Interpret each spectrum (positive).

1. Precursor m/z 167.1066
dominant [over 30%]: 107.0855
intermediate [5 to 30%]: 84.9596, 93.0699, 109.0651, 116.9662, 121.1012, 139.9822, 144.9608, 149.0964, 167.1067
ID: Likely formula C10H14O2 ([M+H]+, ion C10H15O2+).
Peaks: m/z 167.1067 precursor | m/z 149.0964 C10H13O+ loss of H2O | m/z 121.1012 C9H13+ loss of CH2O2 | m/z 109.0651 C7H9O+ loss of C3H6O | m/z 107.0855 C8H11+ loss of C2H4O2 | m/z 93.0699 C7H9+ loss of C3H6O2

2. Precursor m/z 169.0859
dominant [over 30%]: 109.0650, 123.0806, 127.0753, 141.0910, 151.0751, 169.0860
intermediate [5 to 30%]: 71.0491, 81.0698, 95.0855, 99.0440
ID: Likely formula C9H12O3 ([M+H]+, ion C9H13O3+).
Ranked candidates for C9H12O3 [M+H]+: 3-methyl-4,7-dioxooct-2-enal, CC(=O)CCC(=O)C(C)=CC=O, p=6% | 3-acetyl-4-methylhex-3-ene-2,5-dione, CC(=O)C(C)=C(C(C)=O)C(C)=O, p=5% | 4-acetylhept-3-ene-2,6-dione, CC(=O)C=C(CC(C)=O)C(C)=O, p=4% | CC(=O)C1=C(C)OC2OCCC12, p=4% | none of these, p=81%
Peaks: m/z 169.0860 precursor | m/z 151.0751 C9H11O2+ loss of H2O | m/z 141.0910 C8H13O2+ loss of CO | m/z 127.0753 C7H11O2+ loss of C2H2O | m/z 123.0806 C8H11O+ loss of CH2O2 | m/z 109.0650 C7H9O+ loss of C2H4O2 | m/z 99.0440 C5H7O2+ loss of C4H6O | m/z 95.0855 C7H11+ loss of C2H2O3 | m/z 81.0698 C6H9+ loss of C3H4O3 | m/z 71.0491 C4H7O+ loss of C5H6O2

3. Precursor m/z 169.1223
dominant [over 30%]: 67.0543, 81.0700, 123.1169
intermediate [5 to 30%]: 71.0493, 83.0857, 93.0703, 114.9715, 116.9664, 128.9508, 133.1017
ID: Composition C10H17O2+; not identified further.
Peaks: m/z 133.1017 C10H13+ loss of 2 H2O | m/z 123.1169 C9H15+ loss of CH2O2 | m/z 93.0703 C7H9+ loss of C3H8O2 | m/z 83.0857 C6H11+ loss of C4H6O2 | m/z 81.0700 C6H9+ loss of C4H8O2 | m/z 71.0493 C4H7O+ loss of C6H10O | m/z 67.0543 C5H7+

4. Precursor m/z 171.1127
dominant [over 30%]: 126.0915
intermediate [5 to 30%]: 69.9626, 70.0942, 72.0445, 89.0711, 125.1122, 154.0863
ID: Composition C8H15N2O2+; not identified further.
Ranked candidates for C8H14N2O2 [M+H]+: Levetiracetam, CCC(C(N)=O)N1CCCC1=O, p=10% | N-(3-formamidopropyl)but-2-enamide, CC=CC(=O)NCCCNC=O, p=3% | none of these, p=87%
Peaks: m/z 154.0863 C8H12NO2+ loss of NH3 | m/z 126.0915 C7H12NO+ loss of CH3NO | m/z 89.0711 C3H9N2O+ loss of C5H6O | m/z 72.0445 C3H6NO+ loss of C5H9NO

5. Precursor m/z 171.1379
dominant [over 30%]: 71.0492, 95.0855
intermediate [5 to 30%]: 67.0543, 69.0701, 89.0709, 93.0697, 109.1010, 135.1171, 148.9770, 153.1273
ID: Likely formula C10H18O2 ([M+H]+, ion C10H19O2+).
Peaks: m/z 153.1273 C10H17O+ loss of H2O | m/z 135.1171 C10H15+ loss of 2 H2O | m/z 109.1010 C8H13+ loss of C2H6O2 | m/z 95.0855 C7H11+ loss of C3H8O2 | m/z 93.0697 C7H9+ loss of C3H10O2 | m/z 71.0492 C4H7O+ | m/z 69.0701 C5H9+ | m/z 67.0543 C5H7+

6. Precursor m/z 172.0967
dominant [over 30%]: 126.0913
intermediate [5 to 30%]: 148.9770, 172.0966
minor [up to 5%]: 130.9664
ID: Likely formula C8H13NO3 ([M+H]+, ion C8H14NO3+).
Peaks: m/z 172.0966 precursor | m/z 126.0913 C7H12NO+ loss of CH2O2

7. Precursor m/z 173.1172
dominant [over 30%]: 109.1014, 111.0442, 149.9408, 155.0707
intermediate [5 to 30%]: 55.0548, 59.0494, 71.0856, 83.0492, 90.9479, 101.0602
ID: Likely formula C9H16O3 ([M+H]+, ion C9H17O3+).
Peaks: m/z 111.0442 C6H7O2+ loss of C3H10O | m/z 109.1014 C8H13+ loss of CH2O2 + H2O | m/z 101.0602 C5H9O2+ loss of C4H8O | m/z 83.0492 C5H7O+ loss of C4H10O2 | m/z 71.0856 C5H11+ | m/z 59.0494 C3H7O+ | m/z 55.0548 C4H7+

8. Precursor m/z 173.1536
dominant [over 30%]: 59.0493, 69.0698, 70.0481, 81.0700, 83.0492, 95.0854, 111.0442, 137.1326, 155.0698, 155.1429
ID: Composition C10H21O2+; not identified further.
Peaks: m/z 155.1429 C10H19O+ loss of H2O | m/z 137.1326 C10H17+ loss of 2 H2O | m/z 95.0854 C7H11+ loss of C3H10O2 | m/z 83.0492 C5H7O+ loss of C5H14O | m/z 81.0700 C6H9+ loss of C4H12O2 | m/z 69.0698 C5H9+ | m/z 59.0493 C3H7O+
